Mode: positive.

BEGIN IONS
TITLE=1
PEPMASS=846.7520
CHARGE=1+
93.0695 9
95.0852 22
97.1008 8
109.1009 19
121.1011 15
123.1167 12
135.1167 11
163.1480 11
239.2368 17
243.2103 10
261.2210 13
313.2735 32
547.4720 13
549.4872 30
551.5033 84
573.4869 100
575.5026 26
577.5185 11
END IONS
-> Lipid: TG 50:3 (C53H96O6, [M+NH4]+). Eluted at 27.5 min.
Annotated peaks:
  93.0695: C7H9+
  95.0852: C7H11+
  97.1008: C7H13+
  109.1009: C8H13+
  121.1011: C9H13+
  123.1167: C9H15+
  135.1167: C10H15+
  163.1480: C12H19+
  239.2368: C16H31O+
  243.2103: C18H27+
  261.2210: C18H29O+
  313.2735: C19H37O3+
  547.4720: C35H63O4+
  549.4872: C35H65O4+
  551.5033: C35H67O4+
  573.4869: C37H65O4+
  575.5026: C37H67O4+
  577.5185: C37H69O4+

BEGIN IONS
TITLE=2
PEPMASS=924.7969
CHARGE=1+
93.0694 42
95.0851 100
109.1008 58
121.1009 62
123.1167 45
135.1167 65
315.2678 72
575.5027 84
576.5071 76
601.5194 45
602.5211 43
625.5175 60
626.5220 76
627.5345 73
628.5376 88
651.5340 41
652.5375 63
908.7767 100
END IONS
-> [M+NH4]+ of TG 56:6, C59H102O6 (rule-based lipid annotation). Eluted at 27.5 min.
Annotated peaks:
  93.0694: C7H9+
  95.0851: C7H11+
  109.1008: C8H13+
  121.1009: C9H13+
  123.1167: C9H15+
  135.1167: C10H15+
  315.2678: C22H35O+
  575.5027: C37H67O4+
  601.5194: C39H69O4+
  625.5175: C41H69O4+
  627.5345: C41H71O4+
  651.5340: C43H71O4+

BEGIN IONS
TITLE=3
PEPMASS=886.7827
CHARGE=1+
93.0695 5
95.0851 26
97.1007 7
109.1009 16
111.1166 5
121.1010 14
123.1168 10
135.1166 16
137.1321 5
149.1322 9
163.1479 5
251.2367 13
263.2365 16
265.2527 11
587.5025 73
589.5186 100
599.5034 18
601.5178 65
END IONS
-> [M+NH4]+ of TG 53:4, C56H100O6 (rule-based lipid annotation). Eluted at 27.5 min.
Annotated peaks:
  93.0695: C7H9+
  95.0851: C7H11+
  97.1007: C7H13+
  109.1009: C8H13+
  111.1166: C8H15+
  121.1010: C9H13+
  123.1168: C9H15+
  135.1166: C10H15+
  137.1321: C10H17+
  149.1322: C11H17+
  163.1479: C12H19+
  251.2367: C17H31O+
  263.2365: C18H31O+
  265.2527: C18H33O+
  587.5025: C38H67O4+
  589.5186: C38H69O4+
  599.5034: C39H67O4+
  601.5178: C39H69O4+

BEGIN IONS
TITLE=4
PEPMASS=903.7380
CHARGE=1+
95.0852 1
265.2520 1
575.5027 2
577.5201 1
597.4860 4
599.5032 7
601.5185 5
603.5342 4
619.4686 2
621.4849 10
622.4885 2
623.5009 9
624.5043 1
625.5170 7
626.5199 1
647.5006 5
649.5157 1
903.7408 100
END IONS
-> Ion C57H100NaO6+, likely [M+Na]+ of C57H100O6; structure open. Likely class: Glycerolipids. Estimated probability 0.94. Eluted at 27.5 min.
Annotated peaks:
  95.0852: C7H11+
  265.2520: C18H33O+
  577.5201: C37H69O4+
  599.5032: C39H67O4+
  619.4686: C39H64NaO4+
  647.5006: C41H68NaO4+
  903.7408: C57H100NaO6+ (precursor)

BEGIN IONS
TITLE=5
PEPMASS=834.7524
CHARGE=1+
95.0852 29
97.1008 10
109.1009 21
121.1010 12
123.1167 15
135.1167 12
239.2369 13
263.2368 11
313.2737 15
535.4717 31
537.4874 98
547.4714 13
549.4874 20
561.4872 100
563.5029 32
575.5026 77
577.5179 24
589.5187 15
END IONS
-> Lipid: TG 49:2 (C52H96O6, [M+NH4]+). Eluted at 27.6 min.
Annotated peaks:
  95.0852: C7H11+
  97.1008: C7H13+
  109.1009: C8H13+
  121.1010: C9H13+
  123.1167: C9H15+
  135.1167: C10H15+
  239.2369: C16H31O+
  263.2368: C18H31O+
  313.2737: C19H37O3+
  535.4717: C34H63O4+
  537.4874: C34H65O4+
  547.4714: C35H63O4+
  549.4874: C35H65O4+
  561.4872: C36H65O4+
  563.5029: C36H67O4+
  575.5026: C37H67O4+
  577.5179: C37H69O4+
  589.5187: C38H69O4+

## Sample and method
MS platform: LTQ Velos ETD
This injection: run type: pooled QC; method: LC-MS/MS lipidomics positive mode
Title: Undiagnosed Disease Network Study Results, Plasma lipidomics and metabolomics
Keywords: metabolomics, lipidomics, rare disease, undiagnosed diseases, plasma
